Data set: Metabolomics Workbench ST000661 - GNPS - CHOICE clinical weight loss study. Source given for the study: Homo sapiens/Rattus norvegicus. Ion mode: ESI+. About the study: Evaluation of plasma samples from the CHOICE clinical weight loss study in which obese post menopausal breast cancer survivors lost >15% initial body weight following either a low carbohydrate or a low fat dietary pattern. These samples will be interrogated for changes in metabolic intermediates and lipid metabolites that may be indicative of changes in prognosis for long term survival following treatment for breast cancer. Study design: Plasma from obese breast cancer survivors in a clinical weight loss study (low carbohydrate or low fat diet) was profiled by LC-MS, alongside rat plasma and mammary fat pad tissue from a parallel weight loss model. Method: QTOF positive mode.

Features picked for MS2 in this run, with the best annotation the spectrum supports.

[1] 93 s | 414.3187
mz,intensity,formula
271.154,999,C14H23O5+
397.296,946,C23H41O5+ loss of NH3
414.320,507,C23H44NO5+ precursor
121.065,185,C8H9O+
165.091,137,C10H13O2+
133.086,74,
209.117,72,C12H17O3+
89.062,66,
291.232,63,
ID: Ion C23H44NO5+, likely [M+NH4]+ of C23H40O5; structure open.
Structure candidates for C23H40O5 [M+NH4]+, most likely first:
- 30% CCCCCCC(C)(C)c1ccc(OCCOCCOCCOCCO)cc1
- 70% other

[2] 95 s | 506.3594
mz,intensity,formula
506.361,999,C26H53NO6P+ precursor
184.073,200,C5H15NO4P+
104.107,110,C5H14NO+
125.000,51,C2H6O4P+
313.274,33,C19H37O3+
166.063,31,C5H13NO3P+
478.327,29,C24H49NO6P+ loss of C2H4
86.098,14,
ID: Lipid LPC O-18:2 (C26H52NO6P, [M+H]+); chains and positions are not fixed.

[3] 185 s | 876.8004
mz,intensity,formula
876.800,999,C55H106NO6+ precursor
577.518,448,C37H69O4+
603.528,280,
859.774,55,C55H103O6+ loss of NH3
576.513,52,C37H68O4+•
602.519,42,
579.535,34,C37H71O4+
603.571,25,C40H75O3+
575.506,24,C37H67O4+
601.536,21,
579.573,19,C38H75O3+
578.521,19,
ID: Ion C55H106NO6+, likely [M+NH4]+ of C55H102O6; structure open.

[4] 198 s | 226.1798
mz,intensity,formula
226.182,999,C13H24NO2+ precursor
173.133,795,C13H17+ loss of 2 H2O + NH3
209.152,619,
191.143,334,C13H19O+ loss of H2O + NH3
208.169,304,C13H22NO+ loss of H2O
95.087,271,
81.070,269,C6H9+
163.147,231,
131.083,221,
93.071,206,
91.055,184,C7H7+
121.102,173,C9H13+
67.055,168,C5H7+
79.058,150,
ID: Composition C13H24NO2+; not identified further.

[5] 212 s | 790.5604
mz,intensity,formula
790.556,999,C42H81NO10P+ precursor
772.551,175,C42H79NO9P+ loss of H2O
184.073,172,
605.548,59,C39H73O4+
ID: Level 3: PS 36:1 | C42H80NO10P | [M+H]+. Sum composition; the individual chains are not resolved.

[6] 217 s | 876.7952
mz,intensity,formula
876.802,999,C55H106NO6+ precursor
577.518,495,C37H69O4+
603.534,328,C39H71O4+
579.531,70,
575.501,53,C37H67O4+
859.771,37,C55H103O6+ loss of NH3
578.517,32,C36H68NO4+
576.509,28,
363.165,20,
ID: Ion C55H106NO6+, likely [M+NH4]+ of C55H102O6; structure open.

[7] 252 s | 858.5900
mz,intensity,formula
858.588,999,C46H85NO11P+ precursor
184.073,108,C5H15NO4P+
840.574,104,C46H83NO10P+ loss of H2O
506.360,17,C26H53NO6P+
840.623,12,
814.564,9,C44H81NO10P+ loss of C2H4O
798.548,9,
664.142,8,
823.573,7,
ID: Ion C46H85NO11P+, likely [M+H]+ of C46H84NO11P; structure open.

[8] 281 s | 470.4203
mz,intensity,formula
270.244,999,C16H32NO2+
470.426,203,C28H56NO4+ precursor
288.252,149,C16H34NO3+
ID: Ion C28H56NO4+, likely [M+H]+ of C28H55NO4; structure open.
Structure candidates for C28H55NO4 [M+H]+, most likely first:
- 43% 2-[dodecanoyl(2-hydroxyethyl)amino]ethyl dodecanoate, CCCCCCCCCCCC(=O)OCCN(CCO)C(=O)CCCCCCCCCCC
- 8% 2-(2-dodecanoyloxyethylamino)ethyl dodecanoate, CCCCCCCCCCCC(=O)OCCNCCOC(=O)CCCCCCCCCCC
- 49% other

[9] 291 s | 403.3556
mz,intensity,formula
403.358,999,C27H47O2+ precursor
385.346,362,C27H45O+ loss of H2O
137.060,320,C8H9O2+
195.036,86,
189.128,68,C13H17O+
161.093,66,
343.007,59,
291.238,59,
175.108,57,
161.132,50,C12H17+
209.052,50,
149.096,45,C10H13O+
273.220,45,C19H29O+
245.189,42,C17H25O+
ID: Composition C27H47O2+; not identified further.
Structure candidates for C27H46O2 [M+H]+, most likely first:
- 27% delta-Tocopherol, Cc1cc(O)cc2c1OC(C)(CCCC(C)CCCC(C)CCCC(C)C)CC2
- 9% 5Alpha-Cholestan-3Beta-Ol-6-One, CC(C)CCCC(C)C1CCC2C3CC(=O)C4CC(O)CCC4(C)C3CCC12C
- 4% 4-icosylbenzoic acid, CCCCCCCCCCCCCCCCCCCCc1ccc(C(=O)O)cc1
- 3% CC1=CC(=O)C=C(CCC(C)CCCC(C)CCCC(C)CCCC(C)C)C1=O (in silico)
- 57% other

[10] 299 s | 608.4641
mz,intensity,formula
608.470,999,C32H67NO7P+ precursor
184.072,154,C5H15NO4P+
590.463,53,
104.107,34,C5H14NO+
184.088,32,
567.396,17,
ID: Level 3: LPC 24:0 | C32H66NO7P | [M+H]+. The spectrum gives chain length, not branching or attachment site.

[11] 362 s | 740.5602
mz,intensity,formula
599.503,999,C39H67O4+
184.074,138,C5H15NO4P+
ID: Composition C42H79NO7P+; not identified further.

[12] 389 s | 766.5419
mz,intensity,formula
184.074,999,C5H15NO4P+
625.519,663,C41H69O4+
581.542,102,
339.290,60,C21H39O3+
764.145,54,
526.329,42,C28H49NO6P+
ID: Composition C43H77NO8P+; not identified further.

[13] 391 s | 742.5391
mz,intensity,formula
601.520,999,C39H69O4+
184.074,499,C5H15NO4P+
ID: Composition C41H77NO8P+; not identified further.

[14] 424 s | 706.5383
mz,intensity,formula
706.540,999,C45H72NO5+ precursor
361.274,288,C23H37O3+
385.275,276,C25H37O3+
689.525,77,
565.523,70,
671.500,62,C45H67O4+ loss of H2O + NH3
184.071,50,
203.181,32,C15H23+
293.223,32,
689.507,30,
269.224,30,
311.233,26,
287.241,24,
161.155,21,
ID: Composition C45H72NO5+; not identified further.

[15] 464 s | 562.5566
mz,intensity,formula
562.555,999,C37H72NO2+ precursor
264.267,460,
292.301,175,C20H38N+
282.276,79,
532.548,60,C36H70NO+ loss of CH2O
252.269,55,C17H34N+
544.533,50,
264.290,37,
ID: Cer 37:1;O2, C37H73NO3, [M+H-H2O]+; ceramide by its class-specific fragments. Sum composition; the individual chains are not resolved.

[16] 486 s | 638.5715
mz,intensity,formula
603.533,999,C39H71O4+ loss of H2O + NH3
638.571,464,C39H76NO5+ precursor
341.305,438,C21H41O3+
337.274,375,C21H37O3+
339.289,287,C21H39O3+
621.550,86,C39H73O5+ loss of NH3
ID: Level 3: DG 36:2 | C39H72O5 | [M+NH4]+. Sum composition; the individual chains are not resolved.

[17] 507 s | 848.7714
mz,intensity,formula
848.764,999,C53H102NO6+ precursor
654.637,639,C41H84NO4+
575.502,446,C37H67O4+
551.501,201,C35H67O4+
549.487,164,C35H65O4+
577.523,120,C37H69O4+
603.533,92,C39H71O4+
644.594,77,
819.161,53,
547.462,36,
ID: Composition C53H102NO6+; not identified further.

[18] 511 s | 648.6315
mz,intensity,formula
630.620,999,C42H80NO2+ loss of H2O
264.268,352,C18H34N+
648.632,320,C42H82NO3+ precursor
612.609,115,C42H78NO+ loss of 2 H2O
262.253,113,C18H32N+
631.560,56,
282.276,50,
ID: Ion C42H82NO3+, likely [M+H]+ of C42H81NO3; structure open. Class: Sphingolipids.

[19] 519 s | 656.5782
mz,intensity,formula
439.377,999,C27H51O4+
656.582,729,C39H78NO6+ precursor
467.411,186,C29H55O4+
411.345,123,C25H47O4+
591.376,75,
309.047,69,
183.175,53,C12H23O+
551.505,50,C35H67O4+
ID: Tentative composition C39H78NO6+.

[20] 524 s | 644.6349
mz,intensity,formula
644.638,999,C43H82NO2+ precursor
262.252,327,C18H32N+
626.641,147,
264.267,137,C18H34N+
609.570,102,
280.265,39,C18H34NO+
614.612,29,
614.663,15,
250.253,14,C17H32N+
ID: [M+H-H2O]+ of Cer 43:2;O2, C43H83NO3 (rule-based lipid annotation). Only the total of carbons and double bonds is known.

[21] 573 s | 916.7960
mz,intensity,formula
916.795,999,C57H106NO7+ precursor
617.513,507,C39H69O5+
619.529,200,C39H71O5+
601.519,187,C39H69O4+
603.532,148,C39H71O4+
899.770,121,C57H103O7+ loss of NH3
317.209,37,
821.474,23,
881.755,21,C57H101O6+ loss of H2O + NH3
636.467,21,
ID: Ion C57H106NO7+, likely [M+NH4]+ of C57H102O7; structure open.

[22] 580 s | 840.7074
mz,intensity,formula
840.704,999,C53H94NO6+ precursor
519.442,121,C33H59O4+
573.488,57,C37H65O4+
823.677,55,C53H91O6+ loss of NH3
543.440,42,C35H59O4+
599.501,37,C39H67O4+
575.507,34,
763.508,31,
775.540,31,
625.518,28,C41H69O4+
541.425,25,C35H57O4+
601.517,23,C39H69O4+
793.554,22,
493.424,21,C31H57O4+
ID: Composition C53H94NO6+; not identified further.

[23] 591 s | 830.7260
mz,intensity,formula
830.721,999,C52H96NO6+ precursor
533.456,172,C34H61O4+
601.521,106,C39H69O4+
813.695,71,C52H93O6+ loss of NH3
573.489,65,C37H65O4+
557.459,60,C36H61O4+
599.509,47,
531.438,46,C34H59O4+
571.473,41,C37H63O4+
589.524,37,
559.474,33,C36H63O4+
561.488,32,C36H65O4+
545.470,28,
647.504,24,
ID: Composition C52H96NO6+; not identified further.

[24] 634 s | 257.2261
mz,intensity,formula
257.226,999,C19H29+ precursor
161.133,159,C12H17+ loss of C7H12
147.118,140,C11H15+
175.148,111,C13H19+ loss of C6H10
135.117,89,C10H15+
201.163,70,
133.101,62,C10H13+
149.133,60,C11H17+
121.102,57,
95.087,52,C7H11+
105.071,42,C8H9+
81.073,42,
107.087,41,
109.103,41,
ID: Composition C19H29+; not identified further. Class: Steroids and steroid derivatives.
Structure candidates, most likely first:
- 17% Androstane-3,17-diol, CC12CCC3C(CCC4CC(O)CCC43C)C1CCC2O as [M+H-2H2O]+
- 9% CC12CCCC1C1CC=C3CC(O)CCC3(C)C1CC2 as [M+H-H2O]+
- 9% CC12CCCC=C1CCC1C2CCC2(C)C(O)CCC12 as [M+H-H2O]+
- 65% other

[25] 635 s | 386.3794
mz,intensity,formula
369.351,999,C27H45+ loss of NH3
386.379,172,C27H48N+ precursor
147.117,104,C11H15+
161.131,76,
243.211,62,C18H27+
149.132,47,C11H17+
135.116,45,
229.195,40,C17H25+
ID: Composition C27H48N+; not identified further. Class: Steroids and steroid derivatives.

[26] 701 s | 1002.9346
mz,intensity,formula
1002.944,999,C64H124NO6+ precursor
705.677,134,C46H89O4+
703.660,110,C46H87O4+
603.534,70,C39H71O4+
701.645,44,C46H85O4+
715.661,34,C47H87O4+
631.565,32,C41H75O4+
589.519,29,C38H69O4+
645.580,26,C42H77O4+
617.551,25,C40H73O4+
729.674,22,C48H89O4+
687.626,20,C45H83O4+
673.615,20,C44H81O4+
659.598,20,C43H79O4+
ID: Tentative composition C64H124NO6+.

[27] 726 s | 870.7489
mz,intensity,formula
870.754,999,C55H100NO6+ precursor
573.489,215,C37H65O4+
599.506,113,C39H67O4+
853.730,72,C55H97O6+ loss of NH3
575.503,42,C37H67O4+
597.490,34,C39H65O4+
571.472,14,C37H63O4+
601.513,11,
549.491,10,C35H65O4+
785.600,9,
614.481,9,C38H64NO5+
ID: Ion C55H100NO6+, likely [M+NH4]+ of C55H96O6; structure open.

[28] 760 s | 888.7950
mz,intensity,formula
888.799,999,C56H106NO6+ precursor
589.520,156,C38H69O4+
591.535,123,C38H71O4+
601.516,113,C39H69O4+
871.763,41,
603.535,30,C39H71O4+
615.536,23,C40H71O4+
575.498,18,
615.504,15,
828.702,13,
828.714,11,
590.522,9,
577.515,9,
587.503,7,C38H67O4+
ID: Ion C56H106NO6+, likely [M+NH4]+ of C56H102O6; structure open. Class: Glycerolipids.
